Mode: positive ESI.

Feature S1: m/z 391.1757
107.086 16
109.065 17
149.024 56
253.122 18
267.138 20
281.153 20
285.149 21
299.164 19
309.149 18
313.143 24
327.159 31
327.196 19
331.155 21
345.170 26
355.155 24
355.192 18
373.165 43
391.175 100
Ion C21H27O7+, likely [M+H]+ of C21H26O7; structure open. Retention 6.8 min.
Peak formulas, by exact mass: 391.175 = C21H27O7+ (precursor) | 373.165 = C21H25O6+ (H2O lost) | 355.155 = C21H23O5+ (2 H2O lost) | 345.170 = C20H25O5+ (CH2O2 lost) | 331.155 = C19H23O5+ (C2H4O2 lost) | 327.159 = C20H23O4+ (CH2O2 + H2O lost) | 313.143 = C19H21O4+ (C2H6O3 lost) | 309.149 = C20H21O3+ (CH6O4 lost) | 299.164 = C19H23O3+ (C2H4O4 lost) | 285.149 = C18H21O3+ (C3H6O4 lost) | 281.153 = C19H21O2+ (C2H6O5 lost) | 267.138 = C18H19O2+ (C3H8O5 lost) | 253.122 = C17H17O2+ (C4H10O5 lost) | 149.024 = C8H5O3+ | 109.065 = C7H9O+ | 107.086 = C8H11+

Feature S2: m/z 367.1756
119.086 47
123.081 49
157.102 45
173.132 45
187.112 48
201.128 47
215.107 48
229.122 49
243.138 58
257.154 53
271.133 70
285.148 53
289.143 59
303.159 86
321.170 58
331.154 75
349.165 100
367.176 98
Ion C19H27O7+, likely [M+H]+ of C19H26O7; structure open. Retention 6.8 min.
Structure candidates for C19H26O7 [M+H]+, most likely first: Longilactone, CC1=CC(=O)C(O)C2(C)C1C(O)C1OC(=O)C3C(C)C(O)C(O)C2C13C (0.19) | other (0.81)
Peak formulas, by exact mass: 367.176 = C19H27O7+ (precursor) | 349.165 = C19H25O6+ (H2O lost) | 331.154 = C19H23O5+ (2 H2O lost) | 321.170 = C18H25O5+ (CH2O2 lost) | 303.159 = C18H23O4+ (CH2O2 + H2O lost) | 289.143 = C17H21O4+ (C2H6O3 lost) | 285.148 = C18H21O3+ (CH6O4 lost) | 271.133 = C17H19O3+ (C2H8O4 lost) | 257.154 = C17H21O2+ (C2H6O5 lost) | 243.138 = C16H19O2+ (C3H8O5 lost) | 229.122 = C15H17O2+ (C4H10O5 lost) | 215.107 = C14H15O2+ (C5H12O5 lost) | 201.128 = C14H17O+ (C5H10O6 lost) | 187.112 = C13H15O+ (C6H12O6 lost) | 173.132 = C13H17+ (C6H10O7 lost) | 157.102 = C12H13+ | 123.081 = C8H11O+ | 119.086 = C9H11+

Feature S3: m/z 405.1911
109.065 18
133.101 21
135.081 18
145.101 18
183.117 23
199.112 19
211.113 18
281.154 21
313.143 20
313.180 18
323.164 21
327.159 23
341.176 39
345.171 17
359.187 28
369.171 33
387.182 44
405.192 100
Ion C22H29O7+, likely [M+H]+ of C22H28O7; structure open. Retention 6.8 min.
Peak formulas, by exact mass: 405.192 = C22H29O7+ (precursor) | 387.182 = C22H27O6+ (H2O lost) | 369.171 = C22H25O5+ (2 H2O lost) | 359.187 = C21H27O5+ (CH2O2 lost) | 345.171 = C20H25O5+ (C2H4O2 lost) | 341.176 = C21H25O4+ (CH2O2 + H2O lost) | 327.159 = C20H23O4+ (C2H6O3 lost) | 323.164 = C21H23O3+ (CH6O4 lost) | 313.180 = C20H25O3+ (C2H4O4 lost) | 313.143 = C19H21O4+ (C3H8O3 lost) | 281.154 = C19H21O2+ (C3H8O5 lost) | 211.113 = C15H15O+ (C7H14O6 lost) | 199.112 = C14H15O+ | 183.117 = C14H15+ | 145.101 = C11H13+ | 135.081 = C9H11O+ | 133.101 = C10H13+ | 109.065 = C7H9O+

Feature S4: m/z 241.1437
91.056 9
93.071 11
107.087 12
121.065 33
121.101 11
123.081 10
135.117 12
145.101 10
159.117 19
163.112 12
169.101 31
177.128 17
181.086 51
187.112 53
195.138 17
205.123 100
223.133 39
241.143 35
Ion C13H21O4+, likely [M+H]+ of C13H20O4; structure open. Retention 6.8 min.
Peak formulas, by exact mass: 241.143 = C13H21O4+ (precursor) | 223.133 = C13H19O3+ (H2O lost) | 205.123 = C13H17O2+ (2 H2O lost) | 195.138 = C12H19O2+ (CH2O2 lost) | 187.112 = C13H15O+ (3 H2O lost) | 181.086 = C10H13O3+ (C3H8O lost) | 177.128 = C12H17O+ (CH2O2 + H2O lost) | 169.101 = C13H13+ (H8O4 lost) | 163.112 = C11H15O+ (C2H6O3 lost) | 159.117 = C12H15+ (CH6O4 lost) | 145.101 = C11H13+ (C2H8O4 lost) | 135.117 = C10H15+ (C3H6O4 lost) | 123.081 = C8H11O+ (C5H10O3 lost) | 121.101 = C9H13+ (C4H8O4 lost) | 121.065 = C8H9O+ (C5H12O3 lost)

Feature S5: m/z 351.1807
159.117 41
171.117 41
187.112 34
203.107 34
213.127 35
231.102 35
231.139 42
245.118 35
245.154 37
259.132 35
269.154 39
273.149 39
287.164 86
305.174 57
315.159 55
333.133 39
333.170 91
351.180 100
Ion C19H27O6+, likely [M+H]+ of C19H26O6; structure open. Retention 6.8 min.
Peak formulas, by exact mass: 351.180 = C19H27O6+ (precursor) | 333.170 = C19H25O5+ (H2O lost) | 315.159 = C19H23O4+ (2 H2O lost) | 305.174 = C18H25O4+ (CH2O2 lost) | 287.164 = C18H23O3+ (CH2O2 + H2O lost) | 273.149 = C17H21O3+ (C2H6O3 lost) | 269.154 = C18H21O2+ (CH6O4 lost) | 245.154 = C16H21O2+ (C3H6O4 lost) | 245.118 = C15H17O3+ (C4H10O3 lost) | 231.139 = C15H19O2+ (C4H8O4 lost) | 231.102 = C14H15O3+ (C5H12O3 lost) | 213.127 = C15H17O+ (C4H10O5 lost) | 203.107 = C13H15O2+ (C6H12O4 lost) | 187.112 = C13H15O+ (C6H12O5 lost) | 171.117 = C13H15+ (C6H12O6 lost) | 159.117 = C12H15+ (C7H12O6 lost)

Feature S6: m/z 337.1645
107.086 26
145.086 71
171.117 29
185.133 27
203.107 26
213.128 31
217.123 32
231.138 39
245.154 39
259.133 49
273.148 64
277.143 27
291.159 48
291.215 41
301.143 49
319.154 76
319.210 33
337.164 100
Ion C18H25O6+, likely [M+H]+ of C18H24O6; structure open. Retention 6.8 min.
Peak formulas, by exact mass: 337.164 = C18H25O6+ (precursor) | 319.154 = C18H23O5+ (H2O lost) | 301.143 = C18H21O4+ (2 H2O lost) | 291.159 = C17H23O4+ (CH2O2 lost) | 277.143 = C16H21O4+ (C2H4O2 lost) | 273.148 = C17H21O3+ (CH2O2 + H2O lost) | 259.133 = C16H19O3+ (C2H6O3 lost) | 245.154 = C16H21O2+ (C2H4O4 lost) | 231.138 = C15H19O2+ (C3H6O4 lost) | 217.123 = C14H17O2+ (C4H8O4 lost) | 213.128 = C15H17O+ (C3H8O5 lost) | 203.107 = C13H15O2+ (C5H10O4 lost) | 185.133 = C14H17+ (C4H8O6 lost) | 171.117 = C13H15+ (C5H10O6 lost) | 145.086 = C7H13O3+ (C11H12O3 lost) | 107.086 = C8H11+

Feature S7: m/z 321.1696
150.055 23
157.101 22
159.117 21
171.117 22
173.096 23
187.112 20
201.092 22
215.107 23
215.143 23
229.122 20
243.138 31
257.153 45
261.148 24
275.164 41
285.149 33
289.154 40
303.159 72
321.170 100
The ion is C18H25O5+. Retention 6.8 min.
Peak formulas, by exact mass: 321.170 = C18H25O5+ (precursor) | 303.159 = C18H23O4+ (H2O lost) | 285.149 = C18H21O3+ (2 H2O lost) | 275.164 = C17H23O3+ (CH2O2 lost) | 261.148 = C16H21O3+ (C2H4O2 lost) | 257.153 = C17H21O2+ (CH2O2 + H2O lost) | 243.138 = C16H19O2+ (C2H6O3 lost) | 229.122 = C15H17O2+ (C3H8O3 lost) | 215.143 = C15H19O+ (C3H6O4 lost) | 215.107 = C14H15O2+ (C4H10O3 lost) | 201.092 = C13H13O2+ (C5H12O3 lost) | 187.112 = C13H15O+ (C5H10O4 lost) | 173.096 = C12H13O+ (C6H12O4 lost) | 171.117 = C13H15+ (C5H10O5 lost) | 159.117 = C12H15+ (C6H10O5 lost) | 157.101 = C12H13+ (C6H12O5 lost)

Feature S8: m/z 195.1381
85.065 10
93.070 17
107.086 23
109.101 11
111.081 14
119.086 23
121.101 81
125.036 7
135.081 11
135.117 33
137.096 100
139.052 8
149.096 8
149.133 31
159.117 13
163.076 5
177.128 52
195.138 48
The ion is C12H19O2+. Retention 6.9 min.
Peak formulas, by exact mass: 195.138 = C12H19O2+ (precursor) | 177.128 = C12H17O+ (H2O lost) | 159.117 = C12H15+ (2 H2O lost) | 149.133 = C11H17+ (CH2O2 lost) | 149.096 = C10H13O+ (C2H6O lost) | 137.096 = C9H13O+ (C3H6O lost) | 135.117 = C10H15+ (C2H4O2 lost) | 135.081 = C9H11O+ (C3H8O lost) | 121.101 = C9H13+ (C3H6O2 lost) | 119.086 = C9H11+ (C3H8O2 lost) | 111.081 = C7H11O+ (C5H8O lost) | 109.101 = C8H13+ (C4H6O2 lost) | 107.086 = C8H11+ (C4H8O2 lost) | 93.070 = C7H9+ (C5H10O2 lost) | 85.065 = C5H9O+ (C7H10O lost)

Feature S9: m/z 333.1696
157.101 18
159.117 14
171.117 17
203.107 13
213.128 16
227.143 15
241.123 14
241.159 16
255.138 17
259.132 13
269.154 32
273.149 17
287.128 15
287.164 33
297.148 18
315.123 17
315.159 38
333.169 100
The ion is C19H25O5+. Retention 6.9 min.
Peak formulas, by exact mass: 333.169 = C19H25O5+ (precursor) | 315.159 = C19H23O4+ (H2O lost) | 297.148 = C19H21O3+ (2 H2O lost) | 287.164 = C18H23O3+ (CH2O2 lost) | 287.128 = C17H19O4+ (C2H6O lost) | 273.149 = C17H21O3+ (C2H4O2 lost) | 269.154 = C18H21O2+ (CH2O2 + H2O lost) | 259.132 = C16H19O3+ (C3H6O2 lost) | 255.138 = C17H19O2+ (C2H6O3 lost) | 241.159 = C17H21O+ (C2H4O4 lost) | 241.123 = C16H17O2+ (C3H8O3 lost) | 227.143 = C16H19O+ (C3H6O4 lost) | 213.128 = C15H17O+ (C4H8O4 lost) | 203.107 = C13H15O2+ (C6H10O3 lost) | 171.117 = C13H15+ (C6H10O5 lost) | 159.117 = C12H15+ (C7H10O5 lost) | 157.101 = C12H13+ (C7H12O5 lost)

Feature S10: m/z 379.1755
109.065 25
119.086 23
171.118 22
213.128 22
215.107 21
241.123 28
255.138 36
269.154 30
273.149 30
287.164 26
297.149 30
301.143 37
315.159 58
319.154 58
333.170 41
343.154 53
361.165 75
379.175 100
Ion C20H27O7+, likely [M+H]+ of C20H26O7; structure open. Retention 6.9 min.
Peak formulas, by exact mass: 379.175 = C20H27O7+ (precursor) | 361.165 = C20H25O6+ (H2O lost) | 343.154 = C20H23O5+ (2 H2O lost) | 333.170 = C19H25O5+ (CH2O2 lost) | 319.154 = C18H23O5+ (C2H4O2 lost) | 315.159 = C19H23O4+ (CH2O2 + H2O lost) | 301.143 = C18H21O4+ (C2H6O3 lost) | 297.149 = C19H21O3+ (CH6O4 lost) | 287.164 = C18H23O3+ (C2H4O4 lost) | 273.149 = C17H21O3+ (C3H6O4 lost) | 269.154 = C18H21O2+ (C2H6O5 lost) | 255.138 = C17H19O2+ (C3H8O5 lost) | 241.123 = C16H17O2+ (C4H10O5 lost) | 215.107 = C14H15O2+ (C6H12O5 lost) | 213.128 = C15H17O+ (C5H10O6 lost) | 171.118 = C13H15+ | 119.086 = C9H11+ | 109.065 = C7H9O+

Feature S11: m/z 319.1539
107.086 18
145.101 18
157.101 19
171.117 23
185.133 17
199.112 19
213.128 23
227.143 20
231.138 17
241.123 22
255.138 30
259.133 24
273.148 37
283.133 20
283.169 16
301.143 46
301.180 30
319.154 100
The ion is C18H23O5+. Retention 6.9 min.
Peak formulas, by exact mass: 319.154 = C18H23O5+ (precursor) | 301.143 = C18H21O4+ (H2O lost) | 283.133 = C18H19O3+ (2 H2O lost) | 273.148 = C17H21O3+ (CH2O2 lost) | 259.133 = C16H19O3+ (C2H4O2 lost) | 255.138 = C17H19O2+ (CH2O2 + H2O lost) | 241.123 = C16H17O2+ (C2H6O3 lost) | 231.138 = C15H19O2+ (C3H4O3 lost) | 227.143 = C16H19O+ (C2H4O4 lost) | 213.128 = C15H17O+ (C3H6O4 lost) | 199.112 = C14H15O+ (C4H8O4 lost) | 185.133 = C14H17+ (C4H6O5 lost) | 171.117 = C13H15+ (C5H8O5 lost) | 157.101 = C12H13+ (C6H10O5 lost) | 145.101 = C11H13+ (C7H10O5 lost) | 107.086 = C8H11+

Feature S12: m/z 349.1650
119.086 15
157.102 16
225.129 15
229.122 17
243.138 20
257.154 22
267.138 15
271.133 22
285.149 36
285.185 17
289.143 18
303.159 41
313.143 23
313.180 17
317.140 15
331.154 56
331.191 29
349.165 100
The ion is C19H25O6+. Retention 6.9 min.
Peak formulas, by exact mass: 349.165 = C19H25O6+ (precursor) | 331.154 = C19H23O5+ (H2O lost) | 317.140 = C18H21O5+ (CH4O lost) | 313.143 = C19H21O4+ (2 H2O lost) | 303.159 = C18H23O4+ (CH2O2 lost) | 289.143 = C17H21O4+ (C2H4O2 lost) | 285.149 = C18H21O3+ (CH2O2 + H2O lost) | 271.133 = C17H19O3+ (C2H6O3 lost) | 267.138 = C18H19O2+ (CH6O4 lost) | 257.154 = C17H21O2+ (C2H4O4 lost) | 243.138 = C16H19O2+ (C3H6O4 lost) | 229.122 = C15H17O2+ (C4H8O4 lost) | 157.102 = C12H13+ (C7H12O6 lost) | 119.086 = C9H11+

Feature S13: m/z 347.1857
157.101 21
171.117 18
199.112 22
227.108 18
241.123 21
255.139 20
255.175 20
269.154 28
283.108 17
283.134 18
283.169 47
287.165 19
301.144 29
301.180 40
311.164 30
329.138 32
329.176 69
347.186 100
The ion is C20H27O5+. Retention 6.9 min.
Peak formulas, by exact mass: 347.186 = C20H27O5+ (precursor) | 329.176 = C20H25O4+ (H2O lost) | 311.164 = C20H23O3+ (2 H2O lost) | 301.180 = C19H25O3+ (CH2O2 lost) | 301.144 = C18H21O4+ (C2H6O lost) | 287.165 = C18H23O3+ (C2H4O2 lost) | 283.169 = C19H23O2+ (CH2O2 + H2O lost) | 283.134 = C18H19O3+ (C2H8O2 lost) | 269.154 = C18H21O2+ (C2H6O3 lost) | 255.175 = C18H23O+ (C2H4O4 lost) | 255.139 = C17H19O2+ (C3H8O3 lost) | 241.123 = C16H17O2+ (C4H10O3 lost) | 227.108 = C15H15O2+ (C5H12O3 lost) | 199.112 = C14H15O+ (C6H12O4 lost) | 171.117 = C13H15+ (C7H12O5 lost) | 157.101 = C12H13+ (C8H14O5 lost)

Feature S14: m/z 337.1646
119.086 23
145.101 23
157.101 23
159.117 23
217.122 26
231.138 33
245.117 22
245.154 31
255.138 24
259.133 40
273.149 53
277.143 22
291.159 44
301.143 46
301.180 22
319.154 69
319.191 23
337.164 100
Ion C18H25O6+, likely [M+H]+ of C18H24O6; structure open. Retention 6.9 min.
Peak formulas, by exact mass: 337.164 = C18H25O6+ (precursor) | 319.154 = C18H23O5+ (H2O lost) | 301.143 = C18H21O4+ (2 H2O lost) | 291.159 = C17H23O4+ (CH2O2 lost) | 277.143 = C16H21O4+ (C2H4O2 lost) | 273.149 = C17H21O3+ (CH2O2 + H2O lost) | 259.133 = C16H19O3+ (C2H6O3 lost) | 255.138 = C17H19O2+ (CH6O4 lost) | 245.154 = C16H21O2+ (C2H4O4 lost) | 245.117 = C15H17O3+ (C3H8O3 lost) | 231.138 = C15H19O2+ (C3H6O4 lost) | 217.122 = C14H17O2+ (C4H8O4 lost) | 159.117 = C12H15+ (C6H10O6 lost) | 157.101 = C12H13+ (C6H12O6 lost) | 145.101 = C11H13+ (C7H12O6 lost) | 119.086 = C9H11+

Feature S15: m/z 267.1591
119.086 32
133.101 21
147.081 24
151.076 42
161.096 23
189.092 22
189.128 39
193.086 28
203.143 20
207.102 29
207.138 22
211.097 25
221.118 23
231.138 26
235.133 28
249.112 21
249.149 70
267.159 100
The ion is C15H23O4+. Retention 6.9 min.
Peak formulas, by exact mass: 267.159 = C15H23O4+ (precursor) | 249.149 = C15H21O3+ (H2O lost) | 235.133 = C14H19O3+ (CH4O lost) | 231.138 = C15H19O2+ (2 H2O lost) | 221.118 = C13H17O3+ (C2H6O lost) | 211.097 = C11H15O4+ (C4H8 lost) | 207.138 = C13H19O2+ (C2H4O2 lost) | 207.102 = C12H15O3+ (C3H8O lost) | 203.143 = C14H19O+ (CH2O2 + H2O lost) | 193.086 = C11H13O3+ (C4H10O lost) | 189.128 = C13H17O+ (C2H6O3 lost) | 189.092 = C12H13O2+ (C3H10O2 lost) | 161.096 = C11H13O+ (C4H10O3 lost) | 151.076 = C9H11O2+ (C6H12O2 lost) | 147.081 = C10H11O+ (C5H12O3 lost) | 133.101 = C10H13+ (C5H10O4 lost) | 119.086 = C9H11+ (C6H12O4 lost)

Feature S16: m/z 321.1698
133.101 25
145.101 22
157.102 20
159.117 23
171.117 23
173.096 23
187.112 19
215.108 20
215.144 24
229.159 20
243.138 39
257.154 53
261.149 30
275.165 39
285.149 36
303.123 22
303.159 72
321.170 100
Ion C18H25O5+, likely [M+H]+ of C18H24O5; structure open. Retention 6.9 min.
Peak formulas, by exact mass: 321.170 = C18H25O5+ (precursor) | 303.159 = C18H23O4+ (H2O lost) | 285.149 = C18H21O3+ (2 H2O lost) | 275.165 = C17H23O3+ (CH2O2 lost) | 261.149 = C16H21O3+ (C2H4O2 lost) | 257.154 = C17H21O2+ (CH2O2 + H2O lost) | 243.138 = C16H19O2+ (C2H6O3 lost) | 229.159 = C16H21O+ (C2H4O4 lost) | 215.144 = C15H19O+ (C3H6O4 lost) | 215.108 = C14H15O2+ (C4H10O3 lost) | 187.112 = C13H15O+ (C5H10O4 lost) | 173.096 = C12H13O+ (C6H12O4 lost) | 171.117 = C13H15+ (C5H10O5 lost) | 159.117 = C12H15+ (C6H10O5 lost) | 157.102 = C12H13+ (C6H12O5 lost) | 145.101 = C11H13+ (C7H12O5 lost) | 133.101 = C10H13+ (C8H12O5 lost)

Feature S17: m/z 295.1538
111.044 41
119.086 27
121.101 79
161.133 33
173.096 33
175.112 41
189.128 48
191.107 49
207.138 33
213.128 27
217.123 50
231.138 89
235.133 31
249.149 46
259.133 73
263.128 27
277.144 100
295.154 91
Ion C16H23O5+, likely [M+H]+ of C16H22O5; structure open. Retention 7.0 min.
Peak formulas, by exact mass: 295.154 = C16H23O5+ (precursor) | 277.144 = C16H21O4+ (H2O lost) | 263.128 = C15H19O4+ (CH4O lost) | 259.133 = C16H19O3+ (2 H2O lost) | 249.149 = C15H21O3+ (CH2O2 lost) | 235.133 = C14H19O3+ (C2H4O2 lost) | 231.138 = C15H19O2+ (CH2O2 + H2O lost) | 217.123 = C14H17O2+ (C2H6O3 lost) | 213.128 = C15H17O+ (CH6O4 lost) | 207.138 = C13H19O2+ (C3H4O3 lost) | 191.107 = C12H15O2+ (C4H8O3 lost) | 189.128 = C13H17O+ (C3H6O4 lost) | 175.112 = C12H15O+ (C4H8O4 lost) | 173.096 = C12H13O+ (C4H10O4 lost) | 161.133 = C12H17+ (C4H6O5 lost) | 121.101 = C9H13+ (C7H10O5 lost) | 119.086 = C9H11+ (C7H12O5 lost) | 111.044 = C6H7O2+ (C10H16O3 lost)

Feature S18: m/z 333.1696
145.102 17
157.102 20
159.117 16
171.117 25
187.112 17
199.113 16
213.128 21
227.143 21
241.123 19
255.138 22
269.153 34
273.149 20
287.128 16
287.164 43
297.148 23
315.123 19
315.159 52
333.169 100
The ion is C19H25O5+. Retention 7.0 min.
Peak formulas, by exact mass: 333.169 = C19H25O5+ (precursor) | 315.159 = C19H23O4+ (H2O lost) | 297.148 = C19H21O3+ (2 H2O lost) | 287.164 = C18H23O3+ (CH2O2 lost) | 287.128 = C17H19O4+ (C2H6O lost) | 273.149 = C17H21O3+ (C2H4O2 lost) | 269.153 = C18H21O2+ (CH2O2 + H2O lost) | 255.138 = C17H19O2+ (C2H6O3 lost) | 241.123 = C16H17O2+ (C3H8O3 lost) | 227.143 = C16H19O+ (C3H6O4 lost) | 213.128 = C15H17O+ (C4H8O4 lost) | 199.113 = C14H15O+ (C5H10O4 lost) | 187.112 = C13H15O+ (C6H10O4 lost) | 171.117 = C13H15+ (C6H10O5 lost) | 159.117 = C12H15+ (C7H10O5 lost) | 157.102 = C12H13+ (C7H12O5 lost) | 145.102 = C11H13+ (C8H12O5 lost)

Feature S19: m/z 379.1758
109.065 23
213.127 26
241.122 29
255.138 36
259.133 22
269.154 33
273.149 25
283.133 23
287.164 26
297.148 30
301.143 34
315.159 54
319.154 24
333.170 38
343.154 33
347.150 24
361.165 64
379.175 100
Ion C20H27O7+, likely [M+H]+ of C20H26O7; structure open. Retention 7.0 min.
Peak formulas, by exact mass: 379.175 = C20H27O7+ (precursor) | 361.165 = C20H25O6+ (H2O lost) | 347.150 = C19H23O6+ (CH4O lost) | 343.154 = C20H23O5+ (2 H2O lost) | 333.170 = C19H25O5+ (CH2O2 lost) | 319.154 = C18H23O5+ (C2H4O2 lost) | 315.159 = C19H23O4+ (CH2O2 + H2O lost) | 301.143 = C18H21O4+ (C2H6O3 lost) | 297.148 = C19H21O3+ (CH6O4 lost) | 287.164 = C18H23O3+ (C2H4O4 lost) | 283.133 = C18H19O3+ (C2H8O4 lost) | 273.149 = C17H21O3+ (C3H6O4 lost) | 269.154 = C18H21O2+ (C2H6O5 lost) | 259.133 = C16H19O3+ (C4H8O4 lost) | 255.138 = C17H19O2+ (C3H8O5 lost) | 241.122 = C16H17O2+ (C4H10O5 lost) | 213.127 = C15H17O+ (C5H10O6 lost) | 109.065 = C7H9O+

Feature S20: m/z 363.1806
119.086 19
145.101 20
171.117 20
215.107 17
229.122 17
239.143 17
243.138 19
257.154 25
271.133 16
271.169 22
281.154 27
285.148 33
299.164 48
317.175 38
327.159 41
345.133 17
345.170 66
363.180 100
The ion is C20H27O6+. Retention 7.0 min.
Peak formulas, by exact mass: 363.180 = C20H27O6+ (precursor) | 345.170 = C20H25O5+ (H2O lost) | 327.159 = C20H23O4+ (2 H2O lost) | 317.175 = C19H25O4+ (CH2O2 lost) | 299.164 = C19H23O3+ (CH2O2 + H2O lost) | 285.148 = C18H21O3+ (C2H6O3 lost) | 281.154 = C19H21O2+ (CH6O4 lost) | 271.169 = C18H23O2+ (C2H4O4 lost) | 271.133 = C17H19O3+ (C3H8O3 lost) | 257.154 = C17H21O2+ (C3H6O4 lost) | 243.138 = C16H19O2+ (C4H8O4 lost) | 239.143 = C17H19O+ (C3H8O5 lost) | 229.122 = C15H17O2+ (C5H10O4 lost) | 215.107 = C14H15O2+ (C6H12O4 lost) | 171.117 = C13H15+ (C7H12O6 lost) | 145.101 = C11H13+ | 119.086 = C9H11+

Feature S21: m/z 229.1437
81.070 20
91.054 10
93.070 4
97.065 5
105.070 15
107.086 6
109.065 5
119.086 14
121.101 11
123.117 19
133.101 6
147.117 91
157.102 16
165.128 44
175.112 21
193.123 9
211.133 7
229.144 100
Level 3: C12H20O4 | [M+H]+ | FA 12:2;O2 or isomer. Retention 7.0 min.
Peak formulas, by exact mass: 229.144 = C12H21O4+ (precursor) | 193.123 = C12H17O2+ (2 H2O lost) | 175.112 = C12H15O+ (3 H2O lost) | 165.128 = C11H17O+ (CH2O2 + H2O lost) | 157.102 = C12H13+ (H8O4 lost) | 147.117 = C11H15+ (CH6O4 lost) | 133.101 = C10H13+ (C2H8O4 lost) | 123.117 = C9H15+ (C3H6O4 lost) | 121.101 = C9H13+ (C3H8O4 lost) | 119.086 = C9H11+ (C3H10O4 lost) | 109.065 = C7H9O+ (C5H12O3 lost) | 107.086 = C8H11+ (C4H10O4 lost) | 105.070 = C8H9+ (C4H12O4 lost) | 97.065 = C6H9O+ (C6H12O3 lost) | 93.070 = C7H9+ (C5H12O4 lost) | 91.054 = C7H7+ (C5H14O4 lost) | 81.070 = C6H9+ (C6H12O4 lost)

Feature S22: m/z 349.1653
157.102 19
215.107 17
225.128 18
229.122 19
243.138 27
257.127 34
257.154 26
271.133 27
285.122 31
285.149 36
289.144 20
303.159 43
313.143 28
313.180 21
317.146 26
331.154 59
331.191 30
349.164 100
The ion is C19H25O6+. Retention 7.0 min.
Peak formulas, by exact mass: 349.164 = C19H25O6+ (precursor) | 331.154 = C19H23O5+ (H2O lost) | 313.143 = C19H21O4+ (2 H2O lost) | 303.159 = C18H23O4+ (CH2O2 lost) | 289.144 = C17H21O4+ (C2H4O2 lost) | 285.149 = C18H21O3+ (CH2O2 + H2O lost) | 271.133 = C17H19O3+ (C2H6O3 lost) | 257.154 = C17H21O2+ (C2H4O4 lost) | 243.138 = C16H19O2+ (C3H6O4 lost) | 229.122 = C15H17O2+ (C4H8O4 lost) | 225.128 = C16H17O+ (C3H8O5 lost) | 215.107 = C14H15O2+ (C5H10O4 lost) | 157.102 = C12H13+ (C7H12O6 lost)

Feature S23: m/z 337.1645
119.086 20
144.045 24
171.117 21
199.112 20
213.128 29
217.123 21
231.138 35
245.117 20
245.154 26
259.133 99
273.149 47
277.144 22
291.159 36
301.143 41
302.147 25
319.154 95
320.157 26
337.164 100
Ion C18H25O6+, likely [M+H]+ of C18H24O6; structure open. Retention 7.0 min.
Peak formulas, by exact mass: 337.164 = C18H25O6+ (precursor) | 319.154 = C18H23O5+ (H2O lost) | 301.143 = C18H21O4+ (2 H2O lost) | 291.159 = C17H23O4+ (CH2O2 lost) | 277.144 = C16H21O4+ (C2H4O2 lost) | 273.149 = C17H21O3+ (CH2O2 + H2O lost) | 259.133 = C16H19O3+ (C2H6O3 lost) | 245.154 = C16H21O2+ (C2H4O4 lost) | 245.117 = C15H17O3+ (C3H8O3 lost) | 231.138 = C15H19O2+ (C3H6O4 lost) | 217.123 = C14H17O2+ (C4H8O4 lost) | 213.128 = C15H17O+ (C3H8O5 lost) | 199.112 = C14H15O+ (C4H10O5 lost) | 171.117 = C13H15+ (C5H10O6 lost) | 119.086 = C9H11+

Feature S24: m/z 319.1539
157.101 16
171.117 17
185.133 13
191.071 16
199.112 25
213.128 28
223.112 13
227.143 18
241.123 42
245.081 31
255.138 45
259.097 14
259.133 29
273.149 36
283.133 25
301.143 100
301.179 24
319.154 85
The ion is C18H23O5+. Retention 7.0 min.
Peak formulas, by exact mass: 319.154 = C18H23O5+ (precursor) | 301.143 = C18H21O4+ (H2O lost) | 283.133 = C18H19O3+ (2 H2O lost) | 273.149 = C17H21O3+ (CH2O2 lost) | 259.133 = C16H19O3+ (C2H4O2 lost) | 259.097 = C15H15O4+ (C3H8O lost) | 255.138 = C17H19O2+ (CH2O2 + H2O lost) | 245.081 = C14H13O4+ (C4H10O lost) | 241.123 = C16H17O2+ (C2H6O3 lost) | 227.143 = C16H19O+ (C2H4O4 lost) | 223.112 = C16H15O+ (C2H8O4 lost) | 213.128 = C15H17O+ (C3H6O4 lost) | 199.112 = C14H15O+ (C4H8O4 lost) | 191.071 = C11H11O3+ (C7H12O2 lost) | 185.133 = C14H17+ (C4H6O5 lost) | 171.117 = C13H15+ (C5H8O5 lost) | 157.101 = C12H13+ (C6H10O5 lost)

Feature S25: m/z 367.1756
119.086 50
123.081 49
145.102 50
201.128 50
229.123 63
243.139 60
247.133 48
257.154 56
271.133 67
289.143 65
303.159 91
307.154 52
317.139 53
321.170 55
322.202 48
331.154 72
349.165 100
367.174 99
The ion is C19H27O7+. Retention 7.0 min.
Peak formulas, by exact mass: 367.174 = C19H27O7+ (precursor) | 349.165 = C19H25O6+ (H2O lost) | 331.154 = C19H23O5+ (2 H2O lost) | 321.170 = C18H25O5+ (CH2O2 lost) | 317.139 = C18H21O5+ (CH6O2 lost) | 307.154 = C17H23O5+ (C2H4O2 lost) | 303.159 = C18H23O4+ (CH2O2 + H2O lost) | 289.143 = C17H21O4+ (C2H6O3 lost) | 271.133 = C17H19O3+ (C2H8O4 lost) | 257.154 = C17H21O2+ (C2H6O5 lost) | 247.133 = C15H19O3+ (C4H8O4 lost) | 243.139 = C16H19O2+ (C3H8O5 lost) | 229.123 = C15H17O2+ (C4H10O5 lost) | 201.128 = C14H17O+ (C5H10O6 lost) | 145.102 = C11H13+ | 123.081 = C8H11O+ | 119.086 = C9H11+

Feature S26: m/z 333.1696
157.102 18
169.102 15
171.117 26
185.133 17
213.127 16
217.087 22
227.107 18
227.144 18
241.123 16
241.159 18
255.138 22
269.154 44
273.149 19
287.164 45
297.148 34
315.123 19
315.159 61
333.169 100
The ion is C19H25O5+. Retention 7.1 min.
Peak formulas, by exact mass: 333.169 = C19H25O5+ (precursor) | 315.159 = C19H23O4+ (H2O lost) | 297.148 = C19H21O3+ (2 H2O lost) | 287.164 = C18H23O3+ (CH2O2 lost) | 273.149 = C17H21O3+ (C2H4O2 lost) | 269.154 = C18H21O2+ (CH2O2 + H2O lost) | 255.138 = C17H19O2+ (C2H6O3 lost) | 241.159 = C17H21O+ (C2H4O4 lost) | 241.123 = C16H17O2+ (C3H8O3 lost) | 227.144 = C16H19O+ (C3H6O4 lost) | 227.107 = C15H15O2+ (C4H10O3 lost) | 217.087 = C13H13O3+ (C6H12O2 lost) | 213.127 = C15H17O+ (C4H8O4 lost) | 185.133 = C14H17+ (C5H8O5 lost) | 171.117 = C13H15+ (C6H10O5 lost) | 169.102 = C13H13+ (C6H12O5 lost) | 157.102 = C12H13+ (C7H12O5 lost)

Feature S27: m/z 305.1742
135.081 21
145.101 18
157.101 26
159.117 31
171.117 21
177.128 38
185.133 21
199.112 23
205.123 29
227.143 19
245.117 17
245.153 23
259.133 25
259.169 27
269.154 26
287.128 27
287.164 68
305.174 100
The ion is C18H25O4+. Retention 7.1 min.
Peak formulas, by exact mass: 305.174 = C18H25O4+ (precursor) | 287.164 = C18H23O3+ (H2O lost) | 269.154 = C18H21O2+ (2 H2O lost) | 259.169 = C17H23O2+ (CH2O2 lost) | 259.133 = C16H19O3+ (C2H6O lost) | 245.153 = C16H21O2+ (C2H4O2 lost) | 245.117 = C15H17O3+ (C3H8O lost) | 227.143 = C16H19O+ (C2H6O3 lost) | 205.123 = C13H17O2+ (C5H8O2 lost) | 199.112 = C14H15O+ (C4H10O3 lost) | 185.133 = C14H17+ (C4H8O4 lost) | 177.128 = C12H17O+ (C6H8O3 lost) | 171.117 = C13H15+ (C5H10O4 lost) | 159.117 = C12H15+ (C6H10O4 lost) | 157.101 = C12H13+ (C6H12O4 lost) | 145.101 = C11H13+ (C7H12O4 lost) | 135.081 = C9H11O+ (C9H14O3 lost)

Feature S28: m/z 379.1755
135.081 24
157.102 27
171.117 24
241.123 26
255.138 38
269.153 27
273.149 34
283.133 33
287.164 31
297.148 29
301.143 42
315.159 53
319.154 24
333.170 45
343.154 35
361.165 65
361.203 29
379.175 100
Ion C20H27O7+, likely [M+H]+ of C20H26O7; structure open. Retention 7.1 min.
Peak formulas, by exact mass: 379.175 = C20H27O7+ (precursor) | 361.165 = C20H25O6+ (H2O lost) | 343.154 = C20H23O5+ (2 H2O lost) | 333.170 = C19H25O5+ (CH2O2 lost) | 319.154 = C18H23O5+ (C2H4O2 lost) | 315.159 = C19H23O4+ (CH2O2 + H2O lost) | 301.143 = C18H21O4+ (C2H6O3 lost) | 297.148 = C19H21O3+ (CH6O4 lost) | 287.164 = C18H23O3+ (C2H4O4 lost) | 283.133 = C18H19O3+ (C2H8O4 lost) | 273.149 = C17H21O3+ (C3H6O4 lost) | 269.153 = C18H21O2+ (C2H6O5 lost) | 255.138 = C17H19O2+ (C3H8O5 lost) | 241.123 = C16H17O2+ (C4H10O5 lost) | 171.117 = C13H15+ | 157.102 = C12H13+ | 135.081 = C9H11O+

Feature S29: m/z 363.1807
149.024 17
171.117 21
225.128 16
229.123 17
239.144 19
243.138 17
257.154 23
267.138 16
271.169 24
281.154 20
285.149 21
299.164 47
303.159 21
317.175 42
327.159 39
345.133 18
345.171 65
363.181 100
The ion is C20H27O6+. Retention 7.1 min.
Peak formulas, by exact mass: 363.181 = C20H27O6+ (precursor) | 345.171 = C20H25O5+ (H2O lost) | 327.159 = C20H23O4+ (2 H2O lost) | 317.175 = C19H25O4+ (CH2O2 lost) | 303.159 = C18H23O4+ (C2H4O2 lost) | 299.164 = C19H23O3+ (CH2O2 + H2O lost) | 285.149 = C18H21O3+ (C2H6O3 lost) | 281.154 = C19H21O2+ (CH6O4 lost) | 271.169 = C18H23O2+ (C2H4O4 lost) | 267.138 = C18H19O2+ (C2H8O4 lost) | 257.154 = C17H21O2+ (C3H6O4 lost) | 243.138 = C16H19O2+ (C4H8O4 lost) | 239.144 = C17H19O+ (C3H8O5 lost) | 229.123 = C15H17O2+ (C5H10O4 lost) | 225.128 = C16H17O+ (C4H10O5 lost) | 171.117 = C13H15+ (C7H12O6 lost) | 149.024 = C8H5O3+

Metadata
Source given for the study: environmental samples
Instrument: Q-Exactive
Preparation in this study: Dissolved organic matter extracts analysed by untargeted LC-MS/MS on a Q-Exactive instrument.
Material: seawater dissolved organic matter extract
Method: Q-Exactive LC-MS/MS
Project: DOM Scripps Pier - 02162016
Keywords: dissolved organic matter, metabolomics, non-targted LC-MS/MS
